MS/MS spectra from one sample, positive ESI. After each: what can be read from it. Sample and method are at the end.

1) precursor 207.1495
207.1496 25 <C12H19N2O+ precursor>
190.1229 100 <C12H16NO+ (loss of NH3)>
148.0757 3
136.0759 4
120.0809 16 <C8H10N+ (loss of C4H9NO)>
91.0544 37 <C7H7+>
86.0967 1
84.0444 2
72.0812 57 <C4H10N+>
-> Likely formula C12H18N2O ([M+H]+, ion C12H19N2O+). Likely class: Benzene and substituted derivatives. It comes off at 397 s.
Chance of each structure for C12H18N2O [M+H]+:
N-(4-aminobutyl)-2-phenylacetamide, NCCCCNC(=O)Cc1ccccc1 (in silico): 0.22
something else: 0.78

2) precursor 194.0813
194.0814 81 <C10H12NO3+ precursor>
176.0707 15 <C10H10NO2+ (loss of H2O)>
166.0865 72 <C9H12NO2+ (loss of CO)>
164.0707 9 <C9H10NO2+ (loss of CH2O)>
152.0708 16 <C8H10NO2+ (loss of C2H2O)>
148.0758 65 <C9H10NO+ (loss of CH2O2)>
138.0915 5 <C8H12NO+ (loss of C2O2)>
138.0551 4 <C7H8NO2+ (loss of C3H4O)>
136.0759 43 <C8H10NO+ (loss of C2H2O2)>
135.0442 100 <C8H7O2+ (loss of C2H5NO)>
134.0601 8 <C8H8NO+ (loss of C2H4O2)>
120.0809 17 <C8H10N+ (loss of C2H2O3)>
110.0601 12 <C6H8NO+ (loss of C4H4O2)>
109.0286 6 <C6H5O2+ (loss of C4H7NO)>
108.0445 50 <C6H6NO+ (loss of C4H6O2)>
107.0493 12 <C7H7O+ (loss of C3H5NO2)>
106.0652 15 <C7H8N+ (loss of C3H4O3)>
98.0602 17 <C5H8NO+ (loss of C5H4O2)>
87.0442 61 <C4H7O2+>
86.0603 5 <C4H8NO+>
80.0497 21 <C5H6N+>
70.0655 4 <C4H8N+>
-> Ion formula C10H12NO3+; adduct and structure open. It comes off at 393 s.

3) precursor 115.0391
115.0392 100 <C5H7O3+ precursor>
97.0286 8 <C5H5O2+ (loss of H2O)>
87.0443 72 <C4H7O2+ (loss of CO)>
87.0079 13 <C3H3O3+ (loss of C2H4)>
85.0286 2
83.0130 2
74.9379 1
73.0288 2
71.0129 1
70.0656 3
-> Ion formula C5H7O3+; adduct and structure open. It comes off at 388 s.

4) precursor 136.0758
136.0759 100 <C8H10NO+ precursor>
125.9613 1
122.0367 1
119.0493 5 <C8H7O+ (loss of NH3)>
119.0357 1
118.0653 9 <C8H8N+ (loss of H2O)>
109.0649 2 <C7H9O+ (loss of HCN)>
108.0809 6 <C7H10N+ (loss of CO)>
108.0445 1 <C6H6NO+ (loss of C2H4)>
107.0490 1
106.0655 1 <C7H8N+ (loss of CH2O)>
95.0492 1 <C6H7O+ (loss of C2H3N)>
94.8997 1
94.0653 1 <C6H8N+ (loss of C2H2O)>
94.0407 1
93.0574 2
91.0544 14 <C7H7+ (loss of CH3NO)>
90.9478 1
81.0700 1 <C6H9+ (loss of C2HNO)>
81.0337 1 <C5H5O+ (loss of C3H5N)>
80.0497 5 <C5H6N+ (loss of C3H4O)>
79.0545 1 <C6H7+ (loss of C2H3NO)>
-> Ion formula C8H10NO+; adduct and structure open. It comes off at 394 s.

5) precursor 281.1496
281.1494 45 <C14H21N2O4+ precursor>
264.1232 26 <C14H18NO4+ (loss of NH3)>
263.1386 1
193.0498 66 <C10H9O4+ (loss of C4H12N2)>
192.0658 4 <C10H10NO3+ (loss of C4H11NO)>
161.0237 1
151.0392 33 <C8H7O3+>
140.0708 2
125.0599 39 <C7H9O2+>
120.0810 1
115.0870 1
110.0715 1
110.0365 9
107.0493 1
98.0602 9 <C5H8NO+>
89.1075 48 <C4H13N2+>
84.0809 1
73.0651 5 <C4H9O+>
72.0812 100 <C4H10N+>
70.0655 1
-> Likely formula C14H20N2O4 ([M+H]+, ion C14H21N2O4+). It comes off at 385 s.
Chance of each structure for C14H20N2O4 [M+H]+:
COc1cc(C(=O)CC(=O)NCCCCN)ccc1O (in silico): 0.16
something else: 0.84

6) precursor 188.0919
188.0920 35 <C8H14NO4+ precursor>
170.1177 4
170.0815 10 <C8H12NO3+ (loss of H2O)>
160.0759 2
146.0813 19 <C6H12NO3+ (loss of C2H2O)>
146.0617 2
142.1226 2
142.0865 5 <C7H12NO2+ (loss of CH2O2)>
129.0912 17 <C7H13O2+ (loss of CHNO2)>
128.0708 100 <C6H10NO2+ (loss of C2H4O2)>
124.0756 2
110.0602 4 <C6H8NO+ (loss of C2H6O3)>
102.0915 3
102.0551 25 <C4H8NO2+ (loss of C4H6O2)>
100.0758 9 <C5H10NO+ (loss of C3H4O3)>
98.0603 2
95.0492 2
87.0442 52 <C4H7O2+>
86.0602 3
84.0446 4 <C4H6NO+>
82.0653 3
81.0337 5 <C5H5O+>
-> Ion formula C8H14NO4+; adduct and structure open. It comes off at 392 s.

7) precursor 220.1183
220.1181 31 <C9H18NO5+ precursor>
202.1075 32 <C9H16NO4+ (loss of H2O)>
192.0656 2
184.0971 23 <C9H14NO3+ (loss of 2 H2O)>
174.1128 4 <C8H16NO3+ (loss of CH2O2)>
166.0865 3 <C9H12NO2+ (loss of 3 H2O)>
160.0969 2 <C7H14NO3+ (*CNC(=O)C(O)C(C)(C)CO)>
142.0865 9 <C7H12NO2+ (loss of C2H6O3)>
124.0759 20 <C7H10NO+ (loss of C2H8O4)>
117.0370 2
116.0344 17 <C4H6NO3+ (*C(=O)NCCC(=O)O)>
113.0598 3 <C6H9O2+>
103.0754 8 <C5H11O2+ (*C(O)C(C)(C)CO)>
100.0394 2 <C4H6NO2+>
98.0237 13 <C4H4NO2+>
95.0493 6 <C6H7O+>
90.0551 100 <C3H8NO2+>
86.0966 2 <C5H12N+>
85.0650 9 <C5H9O+>
73.0288 3 <C3H5O2+>
72.0447 8 <C3H6NO+>
70.0291 4 <C3H4NO+>
-> C9H17NO5, seen as [M+H]+. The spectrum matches pantothenic acid, CC(C)(CO)C(O)C(=O)NCCC(=O)O (MSI level 2). Compound class: Organooxygen compounds. It comes off at 392 s.

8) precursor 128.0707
128.0708 100 <C6H10NO2+ precursor>
111.0443 3 <C6H7O2+ (loss of NH3)>
110.0602 28 <C6H8NO+ (loss of H2O)>
110.0319 8
105.0032 1
100.0758 18 <C5H10NO+ (loss of CO)>
100.0475 9
100.0246 2
99.0442 2
86.0602 3 <C4H8NO+ (loss of C2H2O)>
84.0446 3
83.0494 4 <C5H7O+ (loss of CH3NO)>
82.0654 71 <C5H8N+ (loss of CH2O2)>
82.0371 6
82.0295 1
81.0338 2
80.0498 6 <C5H6N+ (loss of CH4O2)>
72.0811 1
72.0529 4
72.0448 2
71.0495 3
70.0372 1
-> Ion formula C6H10NO2+; adduct and structure open. It comes off at 389 s.

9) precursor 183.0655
183.0655 89 <C9H11O4+ precursor>
173.0125 15
165.0550 64 <C9H9O3+ (loss of H2O)>
155.0706 16 <C8H11O3+ (loss of CO)>
147.0441 14 <C9H7O2+ (loss of 2 H2O)>
141.0549 74 <C7H9O3+ (loss of C2H2O)>
137.0600 100 <C8H9O2+ (loss of CH2O2)>
127.0757 14 <C7H11O2+ (loss of C2O2)>
123.0442 72 <C7H7O2+ (loss of C2H4O2)>
116.9663 16
113.0598 30 <C6H9O2+ (loss of C3H2O2)>
111.0443 51 <C6H7O2+ (loss of C3H4O2)>
109.0650 63 <C7H9O+ (loss of C2H2O3)>
109.0286 21 <C6H5O2+ (loss of C3H6O2)>
101.0236 41 <C4H5O3+ (loss of C5H6O)>
99.0442 23 <C5H7O2+ (loss of C4H4O2)>
95.0493 58 <C6H7O+ (loss of C3H4O3)>
85.0286 36 <C4H5O2+ (loss of C5H6O2)>
83.0495 16 <C5H7O+>
81.0702 31 <C6H9+>
81.0338 15 <C5H5O+>
71.0497 14 <C4H7O+>
-> Likely formula C9H10O4 ([M+H]+, ion C9H11O4+). It comes off at 385 s.

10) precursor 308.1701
290.1597 85 <C13H24NO6+ (loss of H2O)>
272.1493 100 <C13H22NO5+ (loss of 2 H2O)>
230.1390 21 <C11H20NO4+ (loss of C2H6O3)>
224.1285 17 <C12H18NO3+ (loss of CH8O4)>
212.1285 21 <C11H18NO3+ (loss of C2H8O4)>
168.1020 5
164.1073 7 <C10H14NO+>
161.0686 5
158.1180 6 <C8H16NO2+>
146.1178 30 <C7H16NO2+>
143.0580 7
130.1229 7
128.1071 6 <C7H14NO+>
127.0392 10 <C6H7O3+>
112.0395 8
102.0551 9
98.0965 5
97.0286 18 <C5H5O2+>
87.0317 7
86.0966 43 <C5H12N+>
85.0287 8 <C4H5O2+>
84.0810 13
-> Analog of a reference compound (CC(C)CC(NC(C=O)C(O)C(O)C(O)CO)C(=O)O); mass difference +14.0157, +CH2. (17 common, 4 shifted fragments) Ion C13H26NO7+, neutral C13H25NO7. Treat the relationship as a lead only. It comes off at 386 s.

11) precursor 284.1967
284.1968 77 <C14H26N3O3+ precursor>
266.1864 100 <C14H24N3O2+ (loss of H2O)>
248.1759 28 <C14H22N3O+ (loss of 2 H2O)>
142.0977 32 <C6H12N3O+>
125.0711 42 <C6H9N2O+>
124.0871 41 <C6H10N3+>
107.0605 39 <C6H7N2+>
97.1017 2
95.0605 14 <C5H7N2+>
83.0606 2
81.0450 51 <C4H5N2+>
80.0498 2
-> Likely formula C14H25N3O3 ([M+H]+, ion C14H26N3O3+). It comes off at 385 s.
Chance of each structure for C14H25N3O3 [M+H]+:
CCCCCC(O)CC(=O)NC(CO)Cc1cnc[nH]1 (in silico): 0.07
CCC(O)CCCCC(=O)NC(CO)Cc1cnc[nH]1 (in silico): 0.03
O=C(CCCCCCCO)NC(CO)Cc1cnc[nH]1 (in silico): 0.03
something else: 0.87

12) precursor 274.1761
274.1761 14 <C12H24N3O4+ precursor>
257.1498 7 <C12H21N2O4+ (loss of NH3)>
242.1503 2
240.1232 3
225.1242 1
161.0924 85 <C6H13N2O3+>
144.0658 100 <C6H10NO3+>
143.0815 2
131.1181 4 <C6H15N2O+>
116.0707 6 <C5H10NO2+>
101.0711 3
97.0649 1
86.0966 78 <C5H12N+>
84.0446 40 <C4H6NO+>
-> Likely formula C12H23N3O4 ([M+H]+, ion C12H24N3O4+). Likely class: Carboxylic acids and derivatives. It comes off at 397 s.
Chance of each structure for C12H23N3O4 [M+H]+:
COC(=O)C(CCC(N)=O)NC(=O)C(N)CC(C)C (in silico): 0.13
CCC(C)C(N)C(=O)NC(CCC(N)=O)C(=O)OC (in silico): 0.05
something else: 0.82

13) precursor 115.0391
115.0392 100 <C5H7O3+ precursor>
98.0602 1
97.0286 8 <C5H5O2+ (loss of H2O)>
92.9483 1
87.0443 70 <C4H7O2+ (loss of CO)>
87.0079 13 <C3H3O3+ (loss of C2H4)>
85.0288 2
83.0130 3 <C4H3O2+ (loss of CH4O)>
74.9380 1
73.0288 2
72.9375 1
71.0132 1
70.0655 3
-> Ion formula C5H7O3+; adduct and structure open. It comes off at 397 s.

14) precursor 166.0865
166.0870 77 <C9H12NO2+ precursor>
153.0411 2
151.0272 2
149.0464 2
148.0758 7 <C9H10NO+ (loss of H2O)>
138.0915 4
138.0552 3
136.0759 21 <C8H10NO+ (loss of CH2O)>
131.0496 2
128.0456 4
124.0760 3
122.0603 2
120.0810 100 <C8H10N+ (loss of CH2O2)>
110.0601 4
110.0352 3
108.0446 4
107.0493 2
103.0544 7 <C8H7+ (loss of CH5NO2)>
95.0492 3
93.0700 2
87.0443 7 <C4H7O2+ (loss of C5H5N)>
80.0498 11 <C5H6N+ (loss of C4H6O2)>
-> Ion formula C9H12NO2+; adduct and structure open. It comes off at 391 s.

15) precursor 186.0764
186.0763 69 <C8H12NO4+ precursor>
169.1420 17
168.1386 42
168.1023 8
168.0654 9 <C8H10NO3+ (loss of H2O)>
144.0658 29 <C6H10NO3+ (loss of C2H2O)>
140.0707 54 <C7H10NO2+ (loss of CH2O2)>
127.0391 12 <C6H7O3+ (loss of C2H5NO)>
126.0915 19
126.0551 43 <C6H8NO2+ (loss of C2H4O2)>
116.0707 9 <C5H10NO2+ (loss of C3H2O2)>
114.0915 18 <C6H12NO+ (loss of C2O3)>
114.0551 100 <C5H8NO2+ (loss of C3H4O2)>
112.0758 30 <C6H10NO+ (loss of C2H2O3)>
98.0602 27 <C5H8NO+ (loss of C3H4O3)>
87.0442 8 <C4H7O2+ (loss of C4H5NO2)>
86.0966 12 <C5H12N+ (loss of C3O4)>
85.0286 67 <C4H5O2+>
84.0446 33 <C4H6NO+>
81.0338 12 <C5H5O+>
72.0811 53 <C4H10N+>
70.0655 10 <C4H8N+>
-> Ion formula C8H12NO4+; adduct and structure open. It comes off at 387 s.

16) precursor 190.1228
190.1229 100 <C12H16NO+ precursor>
184.9577 1
172.0977 2
162.0912 1
148.0970 1
148.0759 5 <C9H10NO+ (loss of C3H6)>
144.1021 8
136.0758 6 <C8H10NO+ (loss of C4H6)>
128.0709 1
122.0599 1
120.0809 24 <C8H10N+ (loss of C4H6O)>
102.0917 5 <C5H12NO+ (loss of C7H4)>
98.0600 1
91.0544 61 <C7H7+ (loss of C5H9NO)>
85.0650 5 <C5H9O+>
84.0811 5 <C5H10N+>
81.0338 1
72.0812 17 <C4H10N+>
70.0655 1
-> Ion formula C12H16NO+; adduct and structure open. Likely class: Benzene and substituted derivatives. It comes off at 397 s.

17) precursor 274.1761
274.1762 15 <C12H24N3O4+ precursor>
257.1497 7 <C12H21N2O4+ (loss of NH3)>
242.1493 2
240.1234 2
225.1241 1
161.0924 92 <C6H13N2O3+>
144.0657 100 <C6H10NO3+>
143.0821 2
131.1178 3
116.0708 5 <C5H10NO2+>
101.0711 3
97.0648 2
86.0966 74 <C5H12N+>
84.0446 36 <C4H6NO+>
-> Likely formula C12H23N3O4 ([M+H]+, ion C12H24N3O4+). Likely class: Carboxylic acids and derivatives. It comes off at 388 s.
Chance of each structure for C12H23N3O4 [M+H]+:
COC(=O)C(CCC(N)=O)NC(=O)C(N)CC(C)C (in silico): 0.13
CCC(C)C(N)C(=O)NC(CCC(N)=O)C(=O)OC (in silico): 0.05
something else: 0.82

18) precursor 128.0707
128.0707 100 <C6H10NO2+ precursor>
111.0443 3 <C6H7O2+ (loss of NH3)>
110.0602 28 <C6H8NO+ (loss of H2O)>
110.0318 8
105.0035 3
100.0758 18 <C5H10NO+ (loss of CO)>
100.0475 9
100.0246 3
99.0442 2
98.0602 1
92.0495 1
86.0602 3 <C4H8NO+ (loss of C2H2O)>
84.0446 2
83.0494 4 <C5H7O+ (loss of CH3NO)>
82.0654 72 <C5H8N+ (loss of CH2O2)>
82.0371 5
81.0338 2
80.0498 6 <C5H6N+ (loss of CH4O2)>
72.0812 1
72.0528 3
72.0447 1
71.0495 3
-> Ion formula C6H10NO2+; adduct and structure open. It comes off at 398 s.

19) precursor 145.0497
145.0498 13 <C6H9O4+ precursor>
127.0391 20 <C6H7O3+ (loss of H2O)>
101.0235 1
99.0442 100 <C5H7O2+ (loss of CH2O2)>
85.0286 6 <C4H5O2+ (loss of C2H4O2)>
81.0338 10 <C5H5O+ (loss of CH2O2 + H2O)>
71.0495 27 <C4H7O+ (loss of C2H2O3)>
71.0131 1
-> Ion formula C6H9O4+; adduct and structure open. It comes off at 391 s.

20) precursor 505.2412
505.2419 11 <C23H33N6O7+ precursor>
487.2310 15 <C23H31N6O6+ (loss of H2O)>
469.2206 4
260.1141 3
239.1143 28 <C10H15N4O3+>
234.0986 3
221.1038 9 <C10H13N4O2+>
211.1193 5 <C9H15N4O2+>
203.1029 4
195.0881 11 <C8H11N4O2+>
194.0928 2
193.1086 5 <C9H13N4O+>
175.1083 3
167.0933 3
166.0980 22 <C8H12N3O+>
130.0864 5 <C6H12NO2+>
122.0713 3
120.0810 4
110.0715 100 <C5H8N3+>
93.0449 5 <C5H5N2+>
83.0606 7 <C4H7N2+>
74.0604 2
-> Likely formula C23H32N6O7 ([M+H]+, ion C23H33N6O7+). Likely class: Polypeptides. It comes off at 390 s.
Chance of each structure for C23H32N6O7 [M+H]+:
CC(O)C(NC(=O)C(N)Cc1cnc[nH]1)C(=O)NC(C(=O)NC(Cc1ccccc1)C(=O)O)C(C)O (in silico): 0.18
something else: 0.82

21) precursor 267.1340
267.1341 14 <C13H19N2O4+ precursor>
249.1794 1
249.1239 5 <C13H17N2O3+ (loss of H2O)>
221.1290 9 <C12H17N2O2+ (loss of CH2O2)>
203.1176 2 <C12H15N2O+ (loss of CH2O2 + H2O)>
177.0549 2
176.1076 2 <C11H14NO+ (loss of C2H5NO3)>
172.9521 1
166.0866 54 <C9H12NO2+ (*NC(Cc1ccccc1)C(=O)O)>
158.0965 2 <C11H12N+>
149.0600 2 <C9H9O2+ (*C(Cc1ccccc1)C(=O)O)>
136.0759 4 <C8H10NO+>
131.0494 2 <C9H7O+>
125.0710 1
120.0810 62 <C8H10N+ phenylalanine immonium>
107.0607 2
103.0544 1
101.0711 2 <C4H9N2O+>
91.0543 2 <C7H7+ benzyl/tropylium>
84.0446 4 <C4H6NO+>
81.0449 2
74.0604 100 <C3H8NO+>
-> Putatively H-Thr-Phe-OH (C13H18N2O4, [M+H]+): CC(O)C(N)C(=O)NC(Cc1ccccc1)C(=O)O No standard was run, so an isomer is possible. Belongs to Carboxylic acids and derivatives. It comes off at 389 s.

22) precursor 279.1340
279.1338 13 <C14H19N2O4+ precursor>
262.1071 3 <C14H16NO4+ (loss of NH3)>
219.0571 3
179.0487 3
162.0224 4
151.0394 2
147.0443 4 <C9H7O2+>
136.0759 100 <C8H10NO+ tyrosine immonium>
121.0651 2 <C8H9O+>
119.0492 12 <C8H7O+>
116.0708 92 <C5H10NO2+ (*N1CCCC1C(=O)O)>
114.0552 4 <C5H8NO2+ (*N1CCCC1C(=O)O)>
113.0348 1
95.0854 2
91.0543 15 <C7H7+ benzyl/tropylium>
84.0812 1
83.0860 1
81.0701 3
76.0219 3
72.0811 3
70.0655 29 <C4H8N+ pyrrolinium (proline/pyrrolidine immonium)>
-> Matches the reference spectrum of tyrosyl-proline. Formula C14H18N2O4, ion [M+H]+, structure NC(Cc1ccc(O)cc1)C(=O)N1CCCC1C(=O)O. (Organic acids and derivatives / Carboxylic acids and derivatives). It comes off at 395 s.

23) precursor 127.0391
127.0392 100 <C6H7O3+ precursor>
109.0286 28 <C6H5O2+ (loss of H2O)>
99.0442 36 <C5H7O2+ (loss of CO)>
97.0286 1
85.0286 4 <C4H5O2+ (loss of C2H2O)>
84.9922 2 <C3HO3+ (loss of C3H6)>
83.0493 1
83.0130 1
81.0702 1
81.0338 22 <C5H5O+ (loss of CH2O2)>
71.0495 16 <C4H7O+ (loss of C2O2)>
-> Ion formula C6H7O3+; adduct and structure open. It comes off at 392 s.

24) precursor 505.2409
505.2409 12 <C23H33N6O7+ precursor>
487.2309 16 <C23H31N6O6+ (loss of H2O)>
469.2205 4 <C23H29N6O5+ (loss of 2 H2O)>
260.1141 3
239.1143 30 <C10H15N4O3+>
234.0993 3
221.1039 10 <C10H13N4O2+>
211.1191 4 <C9H15N4O2+>
203.1028 4
195.0881 12 <C8H11N4O2+>
194.0929 2
193.1086 5 <C9H13N4O+>
175.1082 3
167.0933 3
166.0979 23 <C8H12N3O+>
156.0770 2
130.0864 5 <C6H12NO2+>
122.0714 3
120.0810 3
110.0715 100 <C5H8N3+>
93.0449 5 <C5H5N2+>
83.0606 6 <C4H7N2+>
-> Likely formula C23H32N6O7 ([M+H]+, ion C23H33N6O7+). Likely class: Polypeptides. It comes off at 398 s.
Chance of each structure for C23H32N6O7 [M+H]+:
CC(O)C(NC(=O)C(N)Cc1cnc[nH]1)C(=O)NC(C(=O)NC(Cc1ccccc1)C(=O)O)C(C)O (in silico): 0.18
something else: 0.82

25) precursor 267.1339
267.1342 13 <C13H19N2O4+ precursor>
249.1797 2
249.1240 6 <C13H17N2O3+ (loss of H2O)>
221.1288 9 <C12H17N2O2+ (loss of CH2O2)>
203.1186 2 <C12H15N2O+ (loss of CH2O2 + H2O)>
176.1070 2 <C11H14NO+ (loss of C2H5NO3)>
172.9524 3
166.0865 52 <C9H12NO2+ (*NC(Cc1ccccc1)C(=O)O)>
158.0966 2 <C11H12N+>
136.0759 13 <C8H10NO+>
131.0490 2 <C9H7O+>
126.0743 1
125.0708 2
120.0809 63 <C8H10N+ phenylalanine immonium>
119.0495 2
107.0604 2
103.0542 1
101.0709 2 <C4H9N2O+>
91.0543 3 <C7H7+ benzyl/tropylium>
84.0446 4 <C4H6NO+>
81.0450 4
74.0604 100 <C3H8NO+>
-> C13H18N2O4, seen as [M+H]+. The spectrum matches H-Thr-Phe-OH, CC(O)C(N)C(=O)NC(Cc1ccccc1)C(=O)O (MSI level 2). Belongs to Carboxylic acids and derivatives. It comes off at 398 s.

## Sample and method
Source: Solanum lycopersicum
Instrument: Q Exactive
Study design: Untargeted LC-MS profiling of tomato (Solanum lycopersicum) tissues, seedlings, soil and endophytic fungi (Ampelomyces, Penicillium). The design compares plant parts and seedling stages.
Sample: extract: methanol-water (1:1); material: Endocarp; method: Scherzo column, positive ESI, Q Exactive
Data set: Tomato Endophyte Positive Mode
Repository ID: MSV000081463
